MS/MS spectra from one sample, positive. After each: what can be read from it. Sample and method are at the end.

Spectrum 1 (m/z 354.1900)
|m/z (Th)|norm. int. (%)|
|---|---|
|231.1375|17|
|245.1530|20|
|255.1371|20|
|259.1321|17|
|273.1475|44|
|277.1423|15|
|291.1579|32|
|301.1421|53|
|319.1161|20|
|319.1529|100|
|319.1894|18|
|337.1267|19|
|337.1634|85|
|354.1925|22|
The ion is C18H28NO6+. Confidence 1.00. RT = 343 s.
Fragment ions: 231.1375 C15H19O2+; 245.1530 C16H21O2+; 255.1371 C17H19O2+ loss of CH9NO4; 259.1321 C16H19O3+ loss of C2H9NO3; 273.1475 C17H21O3+ loss of CH7NO3; 277.1423 C16H21O4+ loss of C2H7NO2; 291.1579 C17H23O4+ loss of CH5NO2; 301.1421 C18H21O4+ loss of 2 H2O + NH3; 319.1529 C18H23O5+ loss of H2O + NH3; 337.1634 C18H25O6+ loss of NH3; 354.1925 precursor

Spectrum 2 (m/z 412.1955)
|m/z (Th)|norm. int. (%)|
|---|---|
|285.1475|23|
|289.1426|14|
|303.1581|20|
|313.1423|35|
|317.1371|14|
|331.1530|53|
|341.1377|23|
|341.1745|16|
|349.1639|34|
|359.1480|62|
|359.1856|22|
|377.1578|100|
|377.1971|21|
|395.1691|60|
Likely formula C20H26O8 ([M+NH4]+, ion C20H30NO8+). Confidence 0.98. RT = 345 s.
Fragment ions: 285.1475 C18H21O3+; 289.1426 C17H21O4+; 303.1581 C18H23O4+; 313.1423 C19H21O4+ loss of CH9NO4; 317.1371 C18H21O5+ loss of C2H9NO3; 331.1530 C19H23O5+ loss of CH7NO3; 341.1377 C20H21O5+ loss of H9NO3; 349.1639 C19H25O6+ loss of CH5NO2; 359.1480 C20H23O6+ loss of 2 H2O + NH3; 377.1578 C20H25O7+ loss of H2O + NH3; 395.1691 C20H27O8+ loss of NH3

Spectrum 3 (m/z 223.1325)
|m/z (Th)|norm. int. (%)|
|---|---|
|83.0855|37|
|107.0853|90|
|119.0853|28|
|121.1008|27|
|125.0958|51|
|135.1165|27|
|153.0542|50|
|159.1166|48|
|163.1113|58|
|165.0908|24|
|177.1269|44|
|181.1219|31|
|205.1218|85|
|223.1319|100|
The ion is C13H19O3+. Confidence 1.00. RT = 345 s.
Fragment ions: 83.0855 C6H11+; 107.0853 C8H11+; 119.0853 C9H11+; 125.0958 C8H13O+ loss of C5H6O2; 135.1165 C10H15+ loss of C3H4O3; 153.0542 C8H9O3+ loss of C5H10; 159.1166 C12H15+ loss of CH2O2 + H2O; 163.1113 C11H15O+ loss of C2H4O2; 165.0908 C10H13O2+ loss of C3H6O; 177.1269 C12H17O+ loss of CH2O2; 181.1219 C11H17O2+ loss of C2H2O; 205.1218 C13H17O2+ loss of H2O; 223.1319 precursor

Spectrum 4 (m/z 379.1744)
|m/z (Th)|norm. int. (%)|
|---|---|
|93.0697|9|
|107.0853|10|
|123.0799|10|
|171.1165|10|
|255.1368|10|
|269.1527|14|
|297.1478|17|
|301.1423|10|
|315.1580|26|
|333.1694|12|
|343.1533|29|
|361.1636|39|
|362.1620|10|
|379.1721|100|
The ion is C20H27O7+. Confidence 1.00. RT = 346 s.
Fragment ions: 93.0697 C7H9+; 107.0853 C8H11+; 123.0799 C8H11O+; 171.1165 C13H15+; 255.1368 C17H19O2+; 269.1527 C18H21O2+; 297.1478 C19H21O3+ loss of CH6O4; 301.1423 C18H21O4+ loss of C2H6O3; 315.1580 C19H23O4+ loss of CH2O2 + H2O; 333.1694 C19H25O5+ loss of CH2O2; 343.1533 C20H23O5+ loss of 2 H2O; 361.1636 C20H25O6+ loss of H2O; 379.1721 precursor

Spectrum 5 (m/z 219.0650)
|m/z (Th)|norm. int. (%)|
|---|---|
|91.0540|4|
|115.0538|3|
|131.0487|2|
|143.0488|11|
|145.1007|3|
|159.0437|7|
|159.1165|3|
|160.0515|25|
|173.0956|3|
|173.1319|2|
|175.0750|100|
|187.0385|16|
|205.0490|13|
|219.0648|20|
The ion is C12H11O4+. Confidence 1.00. RT = 346 s.
Fragment ions: 91.0540 C7H7+; 143.0488 C10H7O+ loss of C2H4O3; 159.0437 C10H7O2+ loss of C2H4O2; 160.0515 C10H8O2+•; 175.0750 C11H11O2+ loss of CO2; 187.0385 C11H7O3+ loss of CH4O; 205.0490 C11H9O4+ loss of CH2; 219.0648 precursor

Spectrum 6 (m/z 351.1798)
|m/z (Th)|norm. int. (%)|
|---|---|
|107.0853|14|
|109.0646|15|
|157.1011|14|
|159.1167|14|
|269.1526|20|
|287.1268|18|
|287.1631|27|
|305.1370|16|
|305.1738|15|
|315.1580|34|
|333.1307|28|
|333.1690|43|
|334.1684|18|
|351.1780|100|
Likely formula C19H26O6 ([M+H]+, ion C19H27O6+). Confidence 0.91. RT = 347 s.
Fragment ions: 107.0853 C8H11+; 109.0646 C7H9O+; 157.1011 C12H13+; 159.1167 C12H15+; 269.1526 C18H21O2+ loss of CH6O4; 287.1268 C17H19O4+ loss of C2H8O2; 287.1631 C18H23O3+ loss of CH2O2 + H2O; 305.1370 C17H21O5+ loss of C2H6O; 305.1738 C18H25O4+ loss of CH2O2; 315.1580 C19H23O4+ loss of 2 H2O; 333.1690 C19H25O5+ loss of H2O; 351.1780 precursor

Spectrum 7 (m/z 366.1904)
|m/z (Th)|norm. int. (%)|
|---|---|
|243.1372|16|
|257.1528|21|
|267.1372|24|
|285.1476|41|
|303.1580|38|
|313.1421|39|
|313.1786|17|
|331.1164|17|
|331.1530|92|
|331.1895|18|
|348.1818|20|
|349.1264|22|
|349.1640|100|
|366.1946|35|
The ion is C19H28NO6+. Confidence 1.00. RT = 348 s.
Fragment ions: 243.1372 C16H19O2+; 257.1528 C17H21O2+; 267.1372 C18H19O2+ loss of CH9NO4; 285.1476 C18H21O3+ loss of CH7NO3; 303.1580 C18H23O4+ loss of CH5NO2; 313.1421 C19H21O4+ loss of 2 H2O + NH3; 331.1530 C19H23O5+ loss of H2O + NH3; 349.1640 C19H25O6+ loss of NH3; 366.1946 precursor

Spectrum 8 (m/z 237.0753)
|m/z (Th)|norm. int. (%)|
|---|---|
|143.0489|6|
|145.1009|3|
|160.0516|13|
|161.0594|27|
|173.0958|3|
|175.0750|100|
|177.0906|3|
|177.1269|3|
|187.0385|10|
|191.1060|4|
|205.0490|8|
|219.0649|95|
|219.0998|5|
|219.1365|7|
Likely formula C12H12O5 ([M+H]+, ion C12H13O5+). Confidence 0.87. RT = 349 s.
Fragment ions: 143.0489 C10H7O+ loss of C2H6O4; 160.0516 C10H8O2+•; 161.0594 C10H9O2+ loss of C2H4O3; 175.0750 C11H11O2+ loss of CH2O3; 187.0385 C11H7O3+ loss of CH6O2; 205.0490 C11H9O4+ loss of CH4O; 219.0649 C12H11O4+ loss of H2O

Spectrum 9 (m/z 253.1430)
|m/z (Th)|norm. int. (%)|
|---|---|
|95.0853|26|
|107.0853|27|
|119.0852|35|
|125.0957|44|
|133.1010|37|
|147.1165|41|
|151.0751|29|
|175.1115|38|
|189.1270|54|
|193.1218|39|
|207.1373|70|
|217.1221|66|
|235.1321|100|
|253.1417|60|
The ion is C14H21O4+. Confidence 1.00. RT = 350 s.
Fragment ions: 95.0853 C7H11+; 107.0853 C8H11+; 119.0852 C9H11+; 125.0957 C8H13O+; 147.1165 C11H15+; 151.0751 C9H11O2+; 175.1115 C12H15O+ loss of C2H6O3; 189.1270 C13H17O+ loss of CH2O2 + H2O; 193.1218 C12H17O2+ loss of C2H4O2; 207.1373 C13H19O2+ loss of CH2O2; 217.1221 C14H17O2+ loss of 2 H2O; 235.1321 C14H19O3+ loss of H2O; 253.1417 precursor

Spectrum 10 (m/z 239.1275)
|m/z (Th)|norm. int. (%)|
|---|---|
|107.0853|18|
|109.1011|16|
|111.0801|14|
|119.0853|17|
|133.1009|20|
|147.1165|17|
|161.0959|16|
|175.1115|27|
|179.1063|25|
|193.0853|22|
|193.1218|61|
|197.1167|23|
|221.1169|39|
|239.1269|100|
Level 3: related to the [M+H-H2O]+ ion of artemisinin, CC1CCC2C(C)C(=O)OC3OC4(C)CCC1C32OO4, with -C2H2 (-26.0157 Da). Ion formula C13H19O4+. Treat the relationship as a lead only. RT = 350 s.
Fragment ions: 107.0853 C8H11+; 119.0853 C9H11+; 147.1165 C11H15+ loss of C2H4O4; 161.0959 C11H13O+ loss of C2H6O3; 175.1115 C12H15O+ loss of CH2O2 + H2O; 179.1063 C11H15O2+ loss of C2H4O2; 193.1218 C12H17O2+ loss of CH2O2; 221.1169 C13H17O3+ loss of H2O; 239.1269 precursor

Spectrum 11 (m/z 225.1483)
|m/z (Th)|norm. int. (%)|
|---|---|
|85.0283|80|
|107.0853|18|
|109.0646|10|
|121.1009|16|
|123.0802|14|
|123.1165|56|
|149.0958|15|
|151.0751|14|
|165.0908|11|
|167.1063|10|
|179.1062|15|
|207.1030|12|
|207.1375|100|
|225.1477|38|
The ion is C13H21O3+. Confidence 1.00. RT = 351 s.
Fragment ions: 85.0283 C4H5O2+; 107.0853 C8H11+; 109.0646 C7H9O+; 123.0802 C8H11O+; 123.1165 C9H15+; 149.0958 C10H13O+ loss of C3H8O2; 151.0751 C9H11O2+ loss of C4H10O; 165.0908 C10H13O2+ loss of C3H8O; 167.1063 C10H15O2+ loss of C3H6O; 179.1062 C11H15O2+ loss of C2H6O; 207.1375 C13H19O2+ loss of H2O; 225.1477 precursor

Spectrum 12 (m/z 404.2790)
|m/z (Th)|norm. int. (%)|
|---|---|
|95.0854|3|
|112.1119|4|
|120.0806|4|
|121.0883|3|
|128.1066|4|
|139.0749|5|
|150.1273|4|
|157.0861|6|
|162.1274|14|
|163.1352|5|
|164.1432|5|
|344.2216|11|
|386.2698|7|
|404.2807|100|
The ion is C24H38NO4+. Confidence 0.99. RT = 352 s.
Fragment ions: 95.0854 C7H11+; 112.1119 C7H14N+; 120.0806 C8H10N+; 128.1066 C7H14NO+; 139.0749 C8H11O2+; 150.1273 C10H16N+; 157.0861 C8H13O3+; 162.1274 C11H16N+; 163.1352 C11H17N+•; 164.1432 C11H18N+; 344.2216 C21H30NO3+ loss of C3H8O; 404.2807 precursor

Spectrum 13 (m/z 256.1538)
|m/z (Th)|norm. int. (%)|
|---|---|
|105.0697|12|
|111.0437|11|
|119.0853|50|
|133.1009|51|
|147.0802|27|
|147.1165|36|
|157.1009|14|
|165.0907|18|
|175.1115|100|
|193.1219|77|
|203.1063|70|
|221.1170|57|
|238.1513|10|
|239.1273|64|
Level 3: related to the [M+NH4]+ ion of Ambrosic acid, C=C(C(=O)O)C1CC2(C)C(=O)CCC23OC1CC3C, with -C2H2 (-26.0157 Da). Likely C13H18O4, observed as [M+NH4]+. The scaffold is a hypothesis. RT = 353 s.
Fragment ions: 105.0697 C8H9+; 119.0853 C9H11+; 147.0802 C10H11O+; 147.1165 C11H15+; 157.1009 C12H13+ loss of CH9NO4; 175.1115 C12H15O+ loss of CH7NO3; 193.1219 C12H17O2+ loss of CH5NO2; 203.1063 C13H15O2+ loss of 2 H2O + NH3; 221.1170 C13H17O3+ loss of H2O + NH3; 239.1273 C13H19O4+ loss of NH3

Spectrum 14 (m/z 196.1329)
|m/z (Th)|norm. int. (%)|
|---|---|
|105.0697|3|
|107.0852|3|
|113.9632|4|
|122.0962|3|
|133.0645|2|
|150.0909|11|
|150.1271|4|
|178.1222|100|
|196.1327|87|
The ion is C11H18NO2+. Confidence 1.00. RT = 355 s.
Fragment ions: 150.0909 C9H12NO+ loss of C2H6O; 150.1271 C10H16N+ loss of CH2O2; 178.1222 C11H16NO+ loss of H2O; 196.1327 precursor

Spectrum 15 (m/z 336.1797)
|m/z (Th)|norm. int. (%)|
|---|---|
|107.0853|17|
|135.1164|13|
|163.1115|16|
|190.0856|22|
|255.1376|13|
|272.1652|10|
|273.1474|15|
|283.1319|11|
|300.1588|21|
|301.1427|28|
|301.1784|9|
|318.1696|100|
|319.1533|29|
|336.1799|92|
The ion is C18H26NO5+. Confidence 1.00. RT = 355 s.
Fragment ions: 107.0853 C8H11+; 135.1164 C10H15+; 163.1115 C11H15O+; 190.0856 C11H12NO2+; 255.1376 C17H19O2+ loss of CH7NO3; 273.1474 C17H21O3+ loss of CH5NO2; 283.1319 C18H19O3+ loss of 2 H2O + NH3; 300.1588 C18H22NO3+ loss of 2 H2O; 301.1427 C18H21O4+ loss of H2O + NH3; 318.1696 C18H24NO4+ loss of H2O; 319.1533 C18H23O5+ loss of NH3; 336.1799 precursor

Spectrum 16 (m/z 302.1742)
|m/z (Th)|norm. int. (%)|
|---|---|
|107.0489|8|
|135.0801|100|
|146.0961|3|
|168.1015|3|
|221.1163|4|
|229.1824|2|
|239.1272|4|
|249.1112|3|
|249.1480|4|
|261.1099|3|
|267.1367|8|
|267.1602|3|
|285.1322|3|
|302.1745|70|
Likely formula C18H20O3 ([M+NH4]+, ion C18H24NO3+). Likely class: Benzene and substituted derivatives. Confidence 0.86. RT = 356 s.
Fragment ions: 107.0489 C7H7O+; 135.0801 C9H11O+; 249.1480 C15H21O3+ loss of C3H3N; 267.1367 C18H19O2+ loss of H2O + NH3; 302.1745 precursor

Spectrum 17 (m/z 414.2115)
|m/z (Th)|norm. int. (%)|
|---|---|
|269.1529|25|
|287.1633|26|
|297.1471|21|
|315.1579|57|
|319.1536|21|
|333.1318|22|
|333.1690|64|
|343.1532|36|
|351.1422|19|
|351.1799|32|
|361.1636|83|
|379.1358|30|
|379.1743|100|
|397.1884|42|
Likely formula C20H28O8 ([M+NH4]+, ion C20H32NO8+). Confidence 0.92. RT = 357 s.
Fragment ions: 269.1529 C18H21O2+; 287.1633 C18H23O3+; 297.1471 C19H21O3+; 315.1579 C19H23O4+ loss of CH9NO4; 319.1536 C18H23O5+ loss of C2H9NO3; 333.1318 C18H21O6+ loss of C2H11NO2; 333.1690 C19H25O5+ loss of CH7NO3; 343.1532 C20H23O5+ loss of H9NO3; 351.1422 C18H23O7+ loss of C2H9NO; 351.1799 C19H27O6+ loss of CH5NO2; 361.1636 C20H25O6+ loss of 2 H2O + NH3; 379.1743 C20H27O7+ loss of H2O + NH3

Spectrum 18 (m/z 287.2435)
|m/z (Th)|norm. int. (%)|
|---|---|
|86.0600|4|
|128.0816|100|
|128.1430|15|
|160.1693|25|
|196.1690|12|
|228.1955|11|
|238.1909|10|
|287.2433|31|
Likely formula C14H30N4O2 ([M+H]+, ion C14H31N4O2+). Confidence 0.95. RT = 360 s.
Fragment ions: 86.0600 C4H8NO+; 128.0816 C5H10N3O+; 128.1430 C8H18N+; 160.1693 C9H22NO+; 196.1690 C12H22NO+ loss of C2H9N3O; 228.1955 C13H26NO2+ loss of CH5N3; 238.1909 C13H24N3O+ loss of CH7NO; 287.2433 precursor

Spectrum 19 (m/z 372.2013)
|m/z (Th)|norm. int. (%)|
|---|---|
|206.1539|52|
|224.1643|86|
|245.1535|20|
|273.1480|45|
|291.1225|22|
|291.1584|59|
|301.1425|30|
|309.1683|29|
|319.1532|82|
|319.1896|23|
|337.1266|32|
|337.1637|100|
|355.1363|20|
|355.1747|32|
The ion is C18H30NO7+. Confidence 0.99. RT = 361 s.
Fragment ions: 206.1539 C13H20NO+; 224.1643 C13H22NO2+; 245.1535 C16H21O2+; 273.1480 C17H21O3+ loss of CH9NO4; 291.1225 C16H19O5+ loss of C2H11NO2; 291.1584 C17H23O4+ loss of CH7NO3; 301.1425 C18H21O4+ loss of H9NO3; 309.1683 C17H25O5+ loss of CH5NO2; 319.1532 C18H23O5+ loss of 2 H2O + NH3; 337.1637 C18H25O6+ loss of H2O + NH3; 355.1747 C18H27O7+ loss of NH3

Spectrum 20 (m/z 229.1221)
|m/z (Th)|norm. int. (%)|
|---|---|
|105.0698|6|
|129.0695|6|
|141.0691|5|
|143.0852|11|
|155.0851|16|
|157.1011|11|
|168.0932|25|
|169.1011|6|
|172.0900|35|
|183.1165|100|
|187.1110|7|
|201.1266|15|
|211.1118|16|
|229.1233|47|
The ion is C15H17O2+. Confidence 1.00. RT = 361 s.
Fragment ions: 105.0698 C8H9+; 129.0695 C10H9+; 141.0691 C11H9+ loss of C4H8O2; 143.0852 C11H11+ loss of C4H6O2; 155.0851 C12H11+ loss of C3H6O2; 157.1011 C12H13+ loss of C3H4O2; 168.0932 C13H12+•; 169.1011 C13H13+ loss of C2H4O2; 183.1165 C14H15+ loss of CH2O2; 187.1110 C13H15O+ loss of C2H2O; 201.1266 C14H17O+ loss of CO; 211.1118 C15H15O+ loss of H2O; 229.1233 precursor

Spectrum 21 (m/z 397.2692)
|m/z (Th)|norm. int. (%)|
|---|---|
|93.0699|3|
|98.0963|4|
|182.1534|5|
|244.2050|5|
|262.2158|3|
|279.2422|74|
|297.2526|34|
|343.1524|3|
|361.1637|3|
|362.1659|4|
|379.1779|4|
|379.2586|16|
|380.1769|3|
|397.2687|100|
Likely formula C21H36N2O5 ([M+H]+, ion C21H37N2O5+). Confidence 0.85. RT = 365 s.
Fragment ions: 98.0963 C6H12N+; 182.1534 C11H20NO+; 244.2050 C17H26N+; 262.2158 C17H28NO+; 279.2422 C17H31N2O+; 297.2526 C17H33N2O2+; 379.2586 C21H35N2O4+ loss of H2O; 397.2687 precursor

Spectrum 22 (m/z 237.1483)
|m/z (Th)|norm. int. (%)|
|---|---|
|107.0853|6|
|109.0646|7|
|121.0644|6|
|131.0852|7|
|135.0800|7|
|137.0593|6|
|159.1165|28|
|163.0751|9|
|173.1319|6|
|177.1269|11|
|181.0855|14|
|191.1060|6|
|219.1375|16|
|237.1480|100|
Likely formula C14H20O3 ([M+H]+, ion C14H21O3+). Confidence 0.90. RT = 365 s.
Fragment ions: 107.0853 C8H11+; 109.0646 C7H9O+; 121.0644 C8H9O+; 131.0852 C10H11+; 135.0800 C9H11O+; 137.0593 C8H9O2+; 159.1165 C12H15+ loss of C2H6O3; 163.0751 C10H11O2+ loss of C4H10O; 173.1319 C13H17+ loss of CH2O2 + H2O; 177.1269 C12H17O+ loss of C2H4O2; 181.0855 C10H13O3+ loss of C4H8; 191.1060 C12H15O2+ loss of C2H6O; 219.1375 C14H19O2+ loss of H2O; 237.1480 precursor

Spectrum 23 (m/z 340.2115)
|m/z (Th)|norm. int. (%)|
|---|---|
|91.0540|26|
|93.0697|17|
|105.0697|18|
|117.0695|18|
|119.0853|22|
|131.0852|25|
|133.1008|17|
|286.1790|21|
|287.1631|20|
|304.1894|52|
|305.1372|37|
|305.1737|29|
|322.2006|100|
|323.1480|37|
The ion is C18H30NO5+. Confidence 0.99. RT = 371 s.
Fragment ions: 91.0540 C7H7+; 93.0697 C7H9+; 105.0697 C8H9+; 117.0695 C9H9+; 119.0853 C9H11+; 131.0852 C10H11+; 286.1790 C18H24NO2+ loss of 3 H2O; 287.1631 C18H23O3+ loss of 2 H2O + NH3; 304.1894 C18H26NO3+ loss of 2 H2O; 305.1737 C18H25O4+ loss of H2O + NH3; 322.2006 C18H28NO4+ loss of H2O

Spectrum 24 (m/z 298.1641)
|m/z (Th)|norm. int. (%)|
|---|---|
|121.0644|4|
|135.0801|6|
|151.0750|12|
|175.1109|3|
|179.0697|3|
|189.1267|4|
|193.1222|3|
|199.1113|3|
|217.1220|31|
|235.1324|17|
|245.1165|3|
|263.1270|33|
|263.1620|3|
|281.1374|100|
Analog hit: Ambrosic acid | C=C(C(=O)O)C1CC2(C)C(=O)CCC23OC1CC3C | [M+NH4]+ | delta +15.9949 | +O. Formula C15H20O5, [M+NH4]+. Treat the relationship as a lead only. RT = 376 s.
Fragment ions: 121.0644 C8H9O+; 135.0801 C9H11O+; 175.1109 C12H15O+; 179.0697 C10H11O3+; 189.1267 C13H17O+; 193.1222 C12H17O2+; 199.1113 C14H15O+ loss of CH9NO4; 217.1220 C14H17O2+ loss of CH7NO3; 235.1324 C14H19O3+ loss of CH5NO2; 245.1165 C15H17O3+ loss of 2 H2O + NH3; 263.1270 C15H19O4+ loss of H2O + NH3; 281.1374 C15H21O5+ loss of NH3

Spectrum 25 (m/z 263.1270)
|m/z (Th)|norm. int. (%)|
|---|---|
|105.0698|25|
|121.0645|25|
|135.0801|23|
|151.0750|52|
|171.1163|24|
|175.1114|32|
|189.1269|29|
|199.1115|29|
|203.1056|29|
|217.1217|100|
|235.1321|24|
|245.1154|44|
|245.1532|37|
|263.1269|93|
The ion is C15H19O4+. Confidence 1.00. RT = 377 s.
Fragment ions: 105.0698 C8H9+; 121.0645 C8H9O+; 135.0801 C9H11O+; 151.0750 C9H11O2+; 171.1163 C13H15+ loss of C2H4O4; 175.1114 C12H15O+ loss of C3H4O3; 189.1269 C13H17O+ loss of C2H2O3; 199.1115 C14H15O+ loss of CH2O2 + H2O; 203.1056 C13H15O2+ loss of C2H4O2; 217.1217 C14H17O2+ loss of CH2O2; 235.1321 C14H19O3+ loss of CO; 263.1269 precursor

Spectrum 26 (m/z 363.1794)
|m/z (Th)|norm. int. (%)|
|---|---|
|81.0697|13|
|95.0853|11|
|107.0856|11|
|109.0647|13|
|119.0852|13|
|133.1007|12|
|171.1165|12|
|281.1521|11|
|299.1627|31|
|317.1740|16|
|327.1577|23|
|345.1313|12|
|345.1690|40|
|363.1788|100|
The ion is C20H27O6+. Confidence 1.00. RT = 377 s.
Fragment ions: 81.0697 C6H9+; 95.0853 C7H11+; 107.0856 C8H11+; 109.0647 C7H9O+; 119.0852 C9H11+; 171.1165 C13H15+; 281.1521 C19H21O2+ loss of CH6O4; 299.1627 C19H23O3+ loss of CH2O2 + H2O; 317.1740 C19H25O4+ loss of CH2O2; 327.1577 C20H23O4+ loss of 2 H2O; 345.1690 C20H25O5+ loss of H2O; 363.1788 precursor

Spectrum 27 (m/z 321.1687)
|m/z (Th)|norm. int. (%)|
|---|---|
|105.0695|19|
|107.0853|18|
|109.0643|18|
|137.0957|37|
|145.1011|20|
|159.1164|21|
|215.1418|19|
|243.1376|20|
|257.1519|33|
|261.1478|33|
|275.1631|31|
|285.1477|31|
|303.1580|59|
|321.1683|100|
The ion is C18H25O5+. Confidence 1.00. RT = 377 s.
Fragment ions: 105.0695 C8H9+; 107.0853 C8H11+; 109.0643 C7H9O+; 137.0957 C9H13O+; 159.1164 C12H15+; 215.1418 C15H19O+; 243.1376 C16H19O2+ loss of C2H6O3; 261.1478 C16H21O3+ loss of C2H4O2; 275.1631 C17H23O3+ loss of CH2O2; 285.1477 C18H21O3+ loss of 2 H2O; 303.1580 C18H23O4+ loss of H2O; 321.1683 precursor

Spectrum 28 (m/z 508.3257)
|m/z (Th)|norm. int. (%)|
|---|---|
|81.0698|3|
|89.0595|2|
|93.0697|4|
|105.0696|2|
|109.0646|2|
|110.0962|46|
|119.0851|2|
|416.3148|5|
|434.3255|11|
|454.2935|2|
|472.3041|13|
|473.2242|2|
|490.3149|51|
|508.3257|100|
The ion is C28H46NO7+. Confidence 1.00. RT = 378 s.
Fragment ions: 81.0698 C6H9+; 93.0697 C7H9+; 110.0962 C7H12N+; 416.3148 C26H42NO3+ loss of C2H4O4; 434.3255 C26H44NO4+ loss of C2H2O3; 472.3041 C28H42NO5+ loss of 2 H2O; 490.3149 C28H44NO6+ loss of H2O; 508.3257 precursor

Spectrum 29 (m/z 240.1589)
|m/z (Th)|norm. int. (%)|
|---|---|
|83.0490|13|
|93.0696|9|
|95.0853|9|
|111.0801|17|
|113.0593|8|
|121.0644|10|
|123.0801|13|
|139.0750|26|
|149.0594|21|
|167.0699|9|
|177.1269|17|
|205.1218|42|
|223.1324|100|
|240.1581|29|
The ion is C13H22NO3+. Confidence 1.00. RT = 378 s.
Fragment ions: 83.0490 C5H7O+; 93.0696 C7H9+; 95.0853 C7H11+; 111.0801 C7H11O+; 113.0593 C6H9O2+; 121.0644 C8H9O+; 123.0801 C8H11O+; 139.0750 C8H11O2+; 167.0699 C9H11O3+ loss of C4H11N; 177.1269 C12H17O+ loss of CH5NO2; 205.1218 C13H17O2+ loss of H2O + NH3; 223.1324 C13H19O3+ loss of NH3; 240.1581 precursor

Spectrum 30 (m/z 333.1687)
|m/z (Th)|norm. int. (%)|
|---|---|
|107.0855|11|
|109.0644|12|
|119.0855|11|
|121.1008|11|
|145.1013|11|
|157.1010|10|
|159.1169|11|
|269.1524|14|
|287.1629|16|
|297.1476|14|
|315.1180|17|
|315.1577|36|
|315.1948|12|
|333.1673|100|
The ion is C19H25O5+. Confidence 1.00. RT = 379 s.
Fragment ions: 107.0855 C8H11+; 109.0644 C7H9O+; 119.0855 C9H11+; 157.1010 C12H13+; 159.1169 C12H15+; 269.1524 C18H21O2+ loss of CH2O2 + H2O; 287.1629 C18H23O3+ loss of CH2O2; 297.1476 C19H21O3+ loss of 2 H2O; 315.1577 C19H23O4+ loss of H2O; 333.1673 precursor

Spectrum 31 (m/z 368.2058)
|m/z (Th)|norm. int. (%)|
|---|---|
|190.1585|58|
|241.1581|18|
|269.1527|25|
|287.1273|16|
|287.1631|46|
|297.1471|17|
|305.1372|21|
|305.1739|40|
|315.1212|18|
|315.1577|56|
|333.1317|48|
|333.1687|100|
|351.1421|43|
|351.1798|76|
The ion is C19H30NO6+. Confidence 1.00. RT = 379 s.
Fragment ions: 190.1585 C13H20N+; 241.1581 C17H21O+; 269.1527 C18H21O2+ loss of CH9NO4; 287.1273 C17H19O4+ loss of C2H11NO2; 287.1631 C18H23O3+ loss of CH7NO3; 297.1471 C19H21O3+ loss of H9NO3; 305.1372 C17H21O5+ loss of C2H9NO; 305.1739 C18H25O4+ loss of CH5NO2; 315.1577 C19H23O4+ loss of 2 H2O + NH3; 333.1687 C19H25O5+ loss of H2O + NH3; 351.1798 C19H27O6+ loss of NH3

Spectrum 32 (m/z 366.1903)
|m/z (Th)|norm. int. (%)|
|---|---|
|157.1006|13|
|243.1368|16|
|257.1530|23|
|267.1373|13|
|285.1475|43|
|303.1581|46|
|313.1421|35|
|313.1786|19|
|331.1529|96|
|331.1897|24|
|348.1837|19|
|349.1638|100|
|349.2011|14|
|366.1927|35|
The ion is C19H28NO6+. Confidence 1.00. RT = 381 s.
Fragment ions: 157.1006 C12H13+; 243.1368 C16H19O2+; 257.1530 C17H21O2+; 267.1373 C18H19O2+ loss of CH9NO4; 285.1475 C18H21O3+ loss of CH7NO3; 303.1581 C18H23O4+ loss of CH5NO2; 313.1421 C19H21O4+ loss of 2 H2O + NH3; 331.1529 C19H23O5+ loss of H2O + NH3; 349.1638 C19H25O6+ loss of NH3; 366.1927 precursor

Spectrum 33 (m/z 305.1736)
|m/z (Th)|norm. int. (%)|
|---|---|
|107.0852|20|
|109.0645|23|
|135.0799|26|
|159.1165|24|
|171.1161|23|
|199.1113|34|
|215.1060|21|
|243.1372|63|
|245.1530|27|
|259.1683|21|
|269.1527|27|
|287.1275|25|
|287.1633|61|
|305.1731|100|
The ion is C18H25O4+. Confidence 1.00. RT = 383 s.
Fragment ions: 107.0852 C8H11+; 109.0645 C7H9O+; 135.0799 C9H11O+; 159.1165 C12H15+; 171.1161 C13H15+; 199.1113 C14H15O+; 215.1060 C14H15O2+ loss of C4H10O2; 243.1372 C16H19O2+ loss of C2H6O2; 245.1530 C16H21O2+ loss of C2H4O2; 259.1683 C17H23O2+ loss of CH2O2; 269.1527 C18H21O2+ loss of 2 H2O; 287.1633 C18H23O3+ loss of H2O; 305.1731 precursor
